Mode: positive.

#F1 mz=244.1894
(81.069 10) <C6H9+>
(83.085 7) <C6H11+>
(95.085 7) <C7H11+>
(97.101 5) <C7H13+>
(107.085 6) <C8H11+>
(121.100 7) <C9H13+>
(163.147 14) <C12H19+>
(167.106 5) <C10H15O2+>
(173.132 5) <C13H17+>
(177.090 7)
(180.174 23) <C12H22N+>
(181.158 6) <C12H21O+>
(184.075 7)
(198.184 6) <C12H24NO+>
(209.152 5) <C13H21O2+>
(212.163 5) <C12H22NO2+>
(213.111 5)
(226.179 100) <C13H24NO2+>
Annotation?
Likely formula C13H25NO3 ([M+H]+, ion C13H26NO3+). Likely class: Fatty Acyls. Elutes at 440 s.
Structure candidates for C13H25NO3 [M+H]+, most likely first: 0.21 13-amino-13-oxotridecanoic acid, NC(=O)CCCCCCCCCCCC(=O)O (in silico); 0.79 something else

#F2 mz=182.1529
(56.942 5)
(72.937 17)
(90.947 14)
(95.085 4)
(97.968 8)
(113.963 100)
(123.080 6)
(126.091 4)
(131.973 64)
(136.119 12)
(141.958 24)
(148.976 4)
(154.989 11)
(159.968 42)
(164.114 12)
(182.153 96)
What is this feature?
Unassigned. Elutes at 441 s.

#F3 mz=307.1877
(81.069 7) <C6H9+>
(93.069 7) <C7H9+>
(95.049 6) <C6H7O+>
(95.085 6) <C7H11+>
(107.085 7) <C8H11+>
(109.064 10) <C7H9O+>
(109.101 6) <C8H13+>
(133.100 6) <C10H13+>
(135.080 6) <C9H11O+>
(137.095 6) <C9H13O+>
(145.100 6) <C11H13+>
(149.095 6) <C10H13O+>
(161.095 12) <C11H13O+>
(203.105 8)
(247.167 6)
(271.167 9) <C18H23O2+>
(289.178 19) <C18H25O3+>
(307.186 100) <precursor>
What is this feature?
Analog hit: FA 18:2;O3 | [M+H-2H2O]+ | delta +13.9793 | +O -H2. Ion formula C18H27O4+. The formula is firmer than the structure. Elutes at 441 s.

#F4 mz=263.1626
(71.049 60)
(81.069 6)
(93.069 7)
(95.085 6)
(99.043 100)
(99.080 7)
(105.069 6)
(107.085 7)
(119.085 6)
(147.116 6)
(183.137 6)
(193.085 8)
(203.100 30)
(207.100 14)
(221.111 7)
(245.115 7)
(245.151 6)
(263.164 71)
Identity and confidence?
Unknown. Elutes at 441 s.

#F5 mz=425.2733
(67.054 3) <C5H7+>
(70.065 4) <C4H8N+>
(81.069 8) <C6H9+>
(85.064 3) <C5H9O+>
(93.069 6) <C7H9+>
(95.085 4) <C7H11+>
(107.048 7) <C7H7O+>
(135.116 6) <C10H15+>
(149.132 7) <C11H17+>
(159.116 7) <C12H15+>
(172.107 16) <C7H14N3O2+>
(177.126 14) <C12H17O+>
(187.111 8) <C13H15O+>
(189.134 4) <C7H17N4O2+>
(205.121 5) <C13H17O2+>
(209.152 7) <C13H21O2+>
(408.248 8) <C21H34N3O5+>
(425.274 100) <precursor>
What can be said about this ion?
Composition C21H37N4O5+; not identified further. Elutes at 442 s.

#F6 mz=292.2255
(59.049 3) <C3H7O+>
(95.085 5) <C7H11+>
(101.059 14) <C5H9O2+>
(109.064 1) <C7H9O+>
(123.079 1) <C8H11O+>
(151.074 2) <C9H11O2+>
(178.157 1) <C12H20N+>
(192.174 2) <C13H22N+>
(206.189 2) <C14H24N+>
(215.126 1)
(232.166 1)
(260.127 1)
(260.163 5)
(260.199 8) <C17H26NO+>
(274.143 1)
(274.180 4)
(274.215 2) <C18H28NO+>
(292.225 100) <precursor>
Which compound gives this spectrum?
Composition C18H30NO2+; not identified further. Elutes at 443 s.

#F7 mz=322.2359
(73.946 1)
(100.112 3) <C6H14N+>
(209.113 4)
(272.201 2)
(290.210 13) <C18H28NO2+>
(304.225 19) <C19H30NO2+>
(322.236 100) <precursor>
What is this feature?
Likely formula C19H31NO3 ([M+H]+, ion C19H32NO3+). Elutes at 444 s.
Structure candidates for C19H31NO3 [M+H]+, most likely first: 0.10 Penicolinate D, COC(=O)c1ccc(CCCCCCCCCCC(C)O)cn1; 0.03 CCCCCCCCC1CCC(O)c2[nH]c(C)c(OC)c(=O)c21; 0.87 something else

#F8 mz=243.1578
(67.054 6) <C5H7+>
(81.069 5) <C6H9+>
(91.054 13) <C7H7+>
(93.069 5) <C7H9+>
(105.069 6) <C8H9+>
(107.085 8) <C8H11+>
(109.101 10) <C8H13+>
(119.085 7) <C9H11+>
(123.043 5) <C7H7O2+>
(123.116 4) <C9H15+>
(133.100 100) <C10H13+>
(137.095 4) <C9H13O+>
(143.085 7) <C11H11+>
(151.111 43) <C10H15O+>
(161.095 43) <C11H13O+>
(179.106 85) <C11H15O2+>
(183.137 7) <C11H19O2+>
(211.132 12) <C12H19O3+>
Annotation?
Likely formula C13H22O4 ([M+H]+, ion C13H23O4+). Elutes at 445 s.
Structure candidates for C13H22O4 [M+H]+, most likely first: 0.26 dimethyl undec-3-enedioate, COC(=O)CC=CCCCCCCC(=O)OC; 0.05 dimethyl 5-methylidenedecanedioate, C=C(CCCCC(=O)OC)CCCC(=O)OC; 0.69 something else

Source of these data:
Listed for the study as a whole: environmental samples, Synechococcus
MS platform: Q Exactive Plus
Preparation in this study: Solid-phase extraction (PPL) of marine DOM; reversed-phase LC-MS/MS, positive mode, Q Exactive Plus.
Run details: method: positive mode MS2, Q Exactive Plus; material: algal extract
Dataset: DOM Inter-Laboratory-LCMS-2021-Lab030
Tags: DOM, Interlab study
